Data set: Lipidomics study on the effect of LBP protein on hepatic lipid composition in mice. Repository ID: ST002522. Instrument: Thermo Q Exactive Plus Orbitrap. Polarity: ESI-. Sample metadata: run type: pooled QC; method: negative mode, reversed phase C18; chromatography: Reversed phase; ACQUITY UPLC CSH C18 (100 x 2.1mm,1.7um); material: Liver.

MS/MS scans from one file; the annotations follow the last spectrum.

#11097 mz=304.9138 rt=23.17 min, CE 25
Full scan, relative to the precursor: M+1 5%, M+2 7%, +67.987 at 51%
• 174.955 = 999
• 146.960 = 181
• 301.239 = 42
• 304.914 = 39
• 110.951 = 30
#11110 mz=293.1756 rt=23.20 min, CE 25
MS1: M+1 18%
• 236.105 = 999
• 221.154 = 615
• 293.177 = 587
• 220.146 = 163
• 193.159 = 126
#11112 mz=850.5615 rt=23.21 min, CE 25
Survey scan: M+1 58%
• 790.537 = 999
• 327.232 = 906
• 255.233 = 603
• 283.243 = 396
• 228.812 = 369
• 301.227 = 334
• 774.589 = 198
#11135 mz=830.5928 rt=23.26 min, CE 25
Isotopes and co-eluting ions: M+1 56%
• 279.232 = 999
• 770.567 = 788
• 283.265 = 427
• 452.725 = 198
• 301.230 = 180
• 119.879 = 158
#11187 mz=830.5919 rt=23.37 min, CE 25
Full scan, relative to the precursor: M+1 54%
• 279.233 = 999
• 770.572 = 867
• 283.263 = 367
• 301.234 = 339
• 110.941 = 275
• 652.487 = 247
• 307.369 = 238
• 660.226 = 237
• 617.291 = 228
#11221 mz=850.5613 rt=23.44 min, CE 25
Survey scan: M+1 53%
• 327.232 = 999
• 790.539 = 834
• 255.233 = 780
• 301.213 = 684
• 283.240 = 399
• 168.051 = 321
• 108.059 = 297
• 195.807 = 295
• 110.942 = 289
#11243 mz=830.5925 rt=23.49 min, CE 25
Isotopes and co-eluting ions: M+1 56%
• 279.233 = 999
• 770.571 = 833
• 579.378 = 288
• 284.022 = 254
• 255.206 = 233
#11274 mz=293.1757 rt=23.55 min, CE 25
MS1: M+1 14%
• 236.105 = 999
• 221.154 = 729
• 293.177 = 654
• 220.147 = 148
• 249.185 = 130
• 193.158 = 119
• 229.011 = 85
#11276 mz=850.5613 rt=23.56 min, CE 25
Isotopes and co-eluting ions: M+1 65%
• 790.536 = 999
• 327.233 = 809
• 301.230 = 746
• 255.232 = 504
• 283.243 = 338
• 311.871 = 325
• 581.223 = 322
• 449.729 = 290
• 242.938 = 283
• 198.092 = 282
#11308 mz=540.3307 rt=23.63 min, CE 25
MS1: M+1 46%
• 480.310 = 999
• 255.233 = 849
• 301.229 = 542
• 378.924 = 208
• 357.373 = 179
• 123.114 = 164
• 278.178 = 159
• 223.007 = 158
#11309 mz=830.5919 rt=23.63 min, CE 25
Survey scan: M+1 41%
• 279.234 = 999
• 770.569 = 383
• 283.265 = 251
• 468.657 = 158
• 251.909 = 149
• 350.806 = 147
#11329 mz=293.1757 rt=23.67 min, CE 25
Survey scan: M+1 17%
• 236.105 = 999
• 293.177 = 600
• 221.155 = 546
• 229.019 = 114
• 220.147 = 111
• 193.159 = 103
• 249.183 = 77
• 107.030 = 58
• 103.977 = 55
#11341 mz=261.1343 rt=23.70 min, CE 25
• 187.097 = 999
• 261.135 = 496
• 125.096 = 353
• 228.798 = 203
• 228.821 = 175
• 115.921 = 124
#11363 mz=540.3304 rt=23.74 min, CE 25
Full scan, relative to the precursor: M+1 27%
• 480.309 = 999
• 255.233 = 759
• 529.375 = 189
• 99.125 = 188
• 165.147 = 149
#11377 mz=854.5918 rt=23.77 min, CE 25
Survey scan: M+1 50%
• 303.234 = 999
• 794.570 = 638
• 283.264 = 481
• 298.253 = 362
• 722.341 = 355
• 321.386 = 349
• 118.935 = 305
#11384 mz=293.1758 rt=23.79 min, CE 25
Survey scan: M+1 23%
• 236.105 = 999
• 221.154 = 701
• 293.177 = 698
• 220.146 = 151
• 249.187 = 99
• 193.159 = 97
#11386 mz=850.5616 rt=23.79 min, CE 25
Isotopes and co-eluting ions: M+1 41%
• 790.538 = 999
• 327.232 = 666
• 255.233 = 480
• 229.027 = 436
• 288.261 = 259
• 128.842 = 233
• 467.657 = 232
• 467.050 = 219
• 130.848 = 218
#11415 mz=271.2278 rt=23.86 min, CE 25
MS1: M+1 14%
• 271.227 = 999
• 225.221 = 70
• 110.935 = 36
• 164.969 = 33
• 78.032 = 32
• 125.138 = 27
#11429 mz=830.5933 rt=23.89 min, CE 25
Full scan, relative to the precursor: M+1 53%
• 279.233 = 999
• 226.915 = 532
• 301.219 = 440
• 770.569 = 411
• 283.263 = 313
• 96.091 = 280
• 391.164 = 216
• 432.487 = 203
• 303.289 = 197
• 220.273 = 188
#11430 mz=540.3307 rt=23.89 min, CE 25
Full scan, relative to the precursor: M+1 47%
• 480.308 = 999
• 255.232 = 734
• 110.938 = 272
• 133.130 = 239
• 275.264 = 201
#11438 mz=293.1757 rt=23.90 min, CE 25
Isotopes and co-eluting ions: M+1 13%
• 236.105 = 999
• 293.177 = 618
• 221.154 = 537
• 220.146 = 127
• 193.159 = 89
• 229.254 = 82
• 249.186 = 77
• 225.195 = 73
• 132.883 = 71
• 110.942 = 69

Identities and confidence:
11097 (304.9138): Unassigned.
11110 (293.1756): C17H25O4-; most likely C17H26O4 as [M-H]-. No structure assigned.
Candidates for C17H26O4 [M-H]-, with the chance of each: CC(C)(C)C1=CC(O)(CCC(=O)O)C=C(C(C)(C)C)C1=O (37%); CCOC(=O)C1=CC(O)(C(C)(C)C)C(=O)C(C(C)(C)C)=C1 (4%); (3,5-ditert-butyl-4-hydroxyphenyl) 3-hydroxypropanoate, CC(C)(C)c1cc(OC(=O)CCO)cc(C(C)(C)C)c1O (4%); none of these (55%)
Annotated peaks: m/z 293.177 C17H25O4- precursor; m/z 236.105 C13H16O4-•; m/z 221.154 C14H21O2- (C3H4O2 lost); m/z 220.146 C14H20O2-•
11112 (850.5615): Fragments are those of a phosphatidylcholine. Mass fits PC 16:0_22:6, C46H80NO8P, as [M+HCOO]-.
Annotated peaks: m/z 790.537 C45H77NO8P- (C2H4O2 lost); m/z 327.232 C22H31O2-; m/z 283.243 C21H31-; m/z 255.233 C16H31O2-
11135 (830.5928): phosphatidylcholine; PC 18:0_18:2; C44H84NO8P; [M+HCOO]-.
Annotated peaks: m/z 283.265 C18H35O2-; m/z 279.232 C18H31O2-
11187 (830.5919): phosphatidylcholine; PC 18:0_18:2; C44H84NO8P; [M+HCOO]-.
Annotated peaks: m/z 770.572 C43H81NO8P- (C2H4O2 lost); m/z 283.263 C18H35O2-; m/z 279.233 C18H31O2-
11221 (850.5613): PC 16:0_22:6, C46H80NO8P, [M+HCOO]-; phosphatidylcholine by its class-specific fragments.
Annotated peaks: m/z 790.539 C45H77NO8P- (C2H4O2 lost); m/z 327.232 C22H31O2-; m/z 255.233 C16H31O2-; m/z 168.051 C4H10NO6-
11243 (830.5925): The ion is C45H85NO10P-. Likely class: Glycerophospholipids.
Annotated peaks: m/z 770.571 C43H81NO8P- (C2H4O2 lost); m/z 279.233 C18H31O2-
11274 (293.1757): C17H25O4-; most likely C17H26O4 as [M-H]-. No structure assigned.
Candidates for C17H26O4 [M-H]-, with the chance of each: CC(C)(C)C1=CC(O)(CCC(=O)O)C=C(C(C)(C)C)C1=O (36%); CCOC(=O)C1=CC(O)(C(C)(C)C)C(=O)C(C(C)(C)C)=C1 (4%); (3,5-ditert-butyl-4-hydroxyphenyl) 3-hydroxypropanoate, CC(C)(C)c1cc(OC(=O)CCO)cc(C(C)(C)C)c1O (4%); none of these (56%)
Annotated peaks: m/z 293.177 C17H25O4- precursor; m/z 249.185 C16H25O2- (CO2 lost); m/z 236.105 C13H16O4-•; m/z 221.154 C14H21O2- (C3H4O2 lost); m/z 220.147 C14H20O2-•
11276 (850.5613): Fragments are those of a phosphatidylcholine. Mass fits PC 16:0_22:6, C46H80NO8P, as [M+HCOO]-.
Annotated peaks: m/z 327.233 C22H31O2-; m/z 283.243 C21H31-; m/z 255.232 C16H31O2-; m/z 198.092 C13H12NO-
11308 (540.3307): Fragments are those of a lysophosphatidylcholine. Mass fits LPC 16:0, C24H50NO7P, as [M+HCOO]-.
Annotated peaks: m/z 480.310 C23H47NO7P- (C2H4O2 lost); m/z 255.233 C16H31O2-
11309 (830.5919): Head-group and chain ions give phosphatidylcholine: PC 18:0_18:2, C44H84NO8P, [M+HCOO]-.
Annotated peaks: m/z 770.569 C43H81NO8P- (C2H4O2 lost)
11329 (293.1757): C17H25O4-; most likely C17H26O4 as [M-H]-. No structure assigned.
Candidates for C17H26O4 [M-H]-, with the chance of each: CC(C)(C)C1=CC(O)(CCC(=O)O)C=C(C(C)(C)C)C1=O (36%); CCOC(=O)C1=CC(O)(C(C)(C)C)C(=O)C(C(C)(C)C)=C1 (4%); (3,5-ditert-butyl-4-hydroxyphenyl) 3-hydroxypropanoate, CC(C)(C)c1cc(OC(=O)CCO)cc(C(C)(C)C)c1O (4%); none of these (56%)
Annotated peaks: m/z 293.177 C17H25O4- precursor; m/z 236.105 C13H16O4-•; m/z 221.155 C14H21O2- (C3H4O2 lost); m/z 220.147 C14H20O2-•
11341 (261.1343): The ion is C12H21O6-.
Annotated peaks: m/z 261.135 C12H21O6- precursor; m/z 187.097 C9H15O4- (C3H6O2 lost); m/z 125.096 C8H13O- (C4H8O5 lost)
11363 (540.3304): lysophosphatidylcholine; LPC 16:0; C24H50NO7P; [M+HCOO]-.
Annotated peaks: m/z 480.309 C23H47NO7P- (C2H4O2 lost); m/z 255.233 C16H31O2-
11377 (854.5918): PC 18:0_20:4, C46H84NO8P, [M+HCOO]-; phosphatidylcholine by its class-specific fragments.
Annotated peaks: m/z 794.570 C45H81NO8P- (C2H4O2 lost); m/z 298.253 C21H32N-; m/z 283.264 C18H35O2-
11384 (293.1758): C17H25O4-; most likely C17H26O4 as [M-H]-. No structure assigned.
Candidates for C17H26O4 [M-H]-, with the chance of each: CC(C)(C)C1=CC(O)(CCC(=O)O)C=C(C(C)(C)C)C1=O (37%); CCOC(=O)C1=CC(O)(C(C)(C)C)C(=O)C(C(C)(C)C)=C1 (4%); (3,5-ditert-butyl-4-hydroxyphenyl) 3-hydroxypropanoate, CC(C)(C)c1cc(OC(=O)CCO)cc(C(C)(C)C)c1O (4%); none of these (55%)
Annotated peaks: m/z 293.177 C17H25O4- precursor; m/z 236.105 C13H16O4-•; m/z 221.154 C14H21O2- (C3H4O2 lost); m/z 220.146 C14H20O2-•; m/z 193.159 C13H21O- (C4H4O3 lost)
11386 (850.5616): PC 16:0_22:6, C46H80NO8P, [M+HCOO]-; phosphatidylcholine by its class-specific fragments.
Annotated peaks: m/z 790.538 C45H77NO8P- (C2H4O2 lost); m/z 327.232 C22H31O2-; m/z 255.233 C16H31O2-; m/z 229.027 C9H10O5P-
11415 (271.2278): The ion is C16H31O3-. Likely class: Fatty Acyls.
Annotated peaks: m/z 271.227 C16H31O3- precursor; m/z 225.221 C15H29O- (CH2O2 lost)
11429 (830.5933): [M+HCOO]- of PC 18:0_18:2, C44H84NO8P (rule-based lipid annotation).
Annotated peaks: m/z 770.569 C43H81NO8P- (C2H4O2 lost); m/z 391.164 C20H25NO7-•; m/z 303.289 C18H39O3-; m/z 283.263 C18H35O2-; m/z 279.233 C18H31O2-
11430 (540.3307): Fragments are those of a lysophosphatidylcholine. Mass fits LPC 16:0, C24H50NO7P, as [M+HCOO]-.
Annotated peaks: m/z 480.308 C23H47NO7P- (C2H4O2 lost); m/z 255.232 C16H31O2-
11438 (293.1757): C17H25O4-; most likely C17H26O4 as [M-H]-. No structure assigned.
Candidates for C17H26O4 [M-H]-, with the chance of each: CC(C)(C)C1=CC(O)(CCC(=O)O)C=C(C(C)(C)C)C1=O (35%); CCOC(=O)C1=CC(O)(C(C)(C)C)C(=O)C(C(C)(C)C)=C1 (4%); (3,5-ditert-butyl-4-hydroxyphenyl) 3-hydroxypropanoate, CC(C)(C)c1cc(OC(=O)CCO)cc(C(C)(C)C)c1O (4%); none of these (57%)
Annotated peaks: m/z 293.177 C17H25O4- precursor; m/z 249.186 C16H25O2- (CO2 lost); m/z 236.105 C13H16O4-•; m/z 221.154 C14H21O2- (C3H4O2 lost)
